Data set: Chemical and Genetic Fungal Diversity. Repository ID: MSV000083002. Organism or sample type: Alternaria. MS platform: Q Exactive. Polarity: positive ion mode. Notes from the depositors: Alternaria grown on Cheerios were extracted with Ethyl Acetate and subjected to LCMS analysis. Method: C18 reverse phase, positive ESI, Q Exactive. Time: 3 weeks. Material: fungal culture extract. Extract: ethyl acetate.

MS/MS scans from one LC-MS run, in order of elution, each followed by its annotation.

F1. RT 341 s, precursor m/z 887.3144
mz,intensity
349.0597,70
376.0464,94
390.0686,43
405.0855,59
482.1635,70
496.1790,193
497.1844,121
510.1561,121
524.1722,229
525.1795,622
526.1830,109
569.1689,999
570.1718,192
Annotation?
No annotation.

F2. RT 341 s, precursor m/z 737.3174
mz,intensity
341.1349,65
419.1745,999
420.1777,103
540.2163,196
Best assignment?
No annotation.

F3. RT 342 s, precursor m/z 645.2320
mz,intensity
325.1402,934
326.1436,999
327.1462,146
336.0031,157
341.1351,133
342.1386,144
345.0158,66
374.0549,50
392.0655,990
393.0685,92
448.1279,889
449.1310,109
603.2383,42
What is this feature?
Unassigned.

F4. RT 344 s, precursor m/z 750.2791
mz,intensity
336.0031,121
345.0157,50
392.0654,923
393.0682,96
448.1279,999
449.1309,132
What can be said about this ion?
Unassigned.

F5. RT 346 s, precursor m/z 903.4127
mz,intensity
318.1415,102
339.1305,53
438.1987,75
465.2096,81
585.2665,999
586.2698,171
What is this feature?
Unassigned.

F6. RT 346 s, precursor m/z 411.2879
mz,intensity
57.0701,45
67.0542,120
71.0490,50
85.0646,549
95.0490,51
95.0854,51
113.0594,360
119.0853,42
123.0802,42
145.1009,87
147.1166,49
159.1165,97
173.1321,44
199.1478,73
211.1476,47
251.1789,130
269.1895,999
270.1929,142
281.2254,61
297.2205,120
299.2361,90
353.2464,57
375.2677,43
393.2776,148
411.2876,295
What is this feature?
The ion is C27H39O3+. Estimated probability 1.00.
Peak formulas, by exact mass: 57.0701 C4H9+; 67.0542 C5H7+; 71.0490 C4H7O+; 85.0646 C5H9O+; 95.0490 C6H7O+; 95.0854 C7H11+; 113.0594 C6H9O2+; 119.0853 C9H11+; 123.0802 C8H11O+; 145.1009 C11H13+; 147.1166 C11H15+; 159.1165 C12H15+; 173.1321 C13H17+; 199.1478 C15H19+; 211.1476 C16H19+; 251.1789 C19H23+; 269.1895 C19H25O+; 281.2254 C21H29+; 297.2205 C21H29O+; 299.2361 C21H31O+; 353.2464 C24H33O2+ (C3H6O lost); 375.2677 C27H35O+ (2 H2O lost); 393.2776 C27H37O2+ (H2O lost); 411.2876 precursor

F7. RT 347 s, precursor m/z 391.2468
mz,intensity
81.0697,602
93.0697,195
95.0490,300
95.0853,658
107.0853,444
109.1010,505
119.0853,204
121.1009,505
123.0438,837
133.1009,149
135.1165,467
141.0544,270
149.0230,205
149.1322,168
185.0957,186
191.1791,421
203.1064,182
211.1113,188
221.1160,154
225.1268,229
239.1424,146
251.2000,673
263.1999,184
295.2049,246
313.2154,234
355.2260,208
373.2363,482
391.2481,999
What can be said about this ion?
The ion is C23H35O5+. Likely class: Prenol lipids. Estimated probability 1.00.
Peak formulas, by exact mass: 81.0697 C6H9+; 93.0697 C7H9+; 95.0490 C6H7O+; 95.0853 C7H11+; 107.0853 C8H11+; 109.1010 C8H13+; 119.0853 C9H11+; 121.1009 C9H13+; 123.0438 C7H7O2+; 135.1165 C10H15+; 141.0544 C7H9O3+; 149.0230 C8H5O3+; 149.1322 C11H17+; 185.0957 C13H13O+; 191.1791 C14H23+; 203.1064 C13H15O2+; 211.1113 C15H15O+; 221.1160 C13H17O3+; 251.2000 C16H27O2+; 263.1999 C17H27O2+; 295.2049 C21H27O+ (C2H8O4 lost); 313.2154 C21H29O2+ (C2H6O3 lost); 355.2260 C23H31O3+ (2 H2O lost); 373.2363 C23H33O4+ (H2O lost); 391.2481 precursor

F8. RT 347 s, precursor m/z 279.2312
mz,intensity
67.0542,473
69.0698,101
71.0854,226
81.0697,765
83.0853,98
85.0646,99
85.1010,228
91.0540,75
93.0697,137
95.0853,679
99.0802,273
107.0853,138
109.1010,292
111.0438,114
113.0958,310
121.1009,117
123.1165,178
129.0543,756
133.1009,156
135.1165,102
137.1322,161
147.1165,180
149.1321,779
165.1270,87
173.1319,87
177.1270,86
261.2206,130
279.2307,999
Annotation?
The ion is C18H31O2+. Estimated probability 1.00.
Peak formulas, by exact mass: 67.0542 C5H7+; 69.0698 C5H9+; 71.0854 C5H11+; 81.0697 C6H9+; 83.0853 C6H11+; 85.0646 C5H9O+; 85.1010 C6H13+; 91.0540 C7H7+; 93.0697 C7H9+; 95.0853 C7H11+; 99.0802 C6H11O+; 107.0853 C8H11+; 109.1010 C8H13+; 111.0438 C6H7O2+; 113.0958 C7H13O+; 121.1009 C9H13+; 123.1165 C9H15+; 135.1165 C10H15+; 137.1322 C10H17+; 147.1165 C11H15+; 149.1321 C11H17+; 165.1270 C11H17O+; 177.1270 C12H17O+; 261.2206 C18H29O+ (H2O lost); 279.2307 precursor

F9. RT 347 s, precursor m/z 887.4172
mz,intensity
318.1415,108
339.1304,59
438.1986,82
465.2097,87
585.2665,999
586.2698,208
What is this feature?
Unassigned.

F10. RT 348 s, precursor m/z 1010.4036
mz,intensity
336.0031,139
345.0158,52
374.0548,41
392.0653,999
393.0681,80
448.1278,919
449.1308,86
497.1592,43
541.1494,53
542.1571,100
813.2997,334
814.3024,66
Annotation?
No confident match or formula.

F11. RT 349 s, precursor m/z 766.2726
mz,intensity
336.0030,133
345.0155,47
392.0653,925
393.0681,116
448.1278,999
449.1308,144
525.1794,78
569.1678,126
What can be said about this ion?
Not annotated.

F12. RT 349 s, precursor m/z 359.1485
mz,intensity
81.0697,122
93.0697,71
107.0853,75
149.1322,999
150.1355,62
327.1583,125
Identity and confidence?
The ion is C20H23O6+. Estimated probability 0.99.
Peak formulas, by exact mass: 81.0697 C6H9+; 93.0697 C7H9+; 107.0853 C8H11+; 149.1322 C11H17+
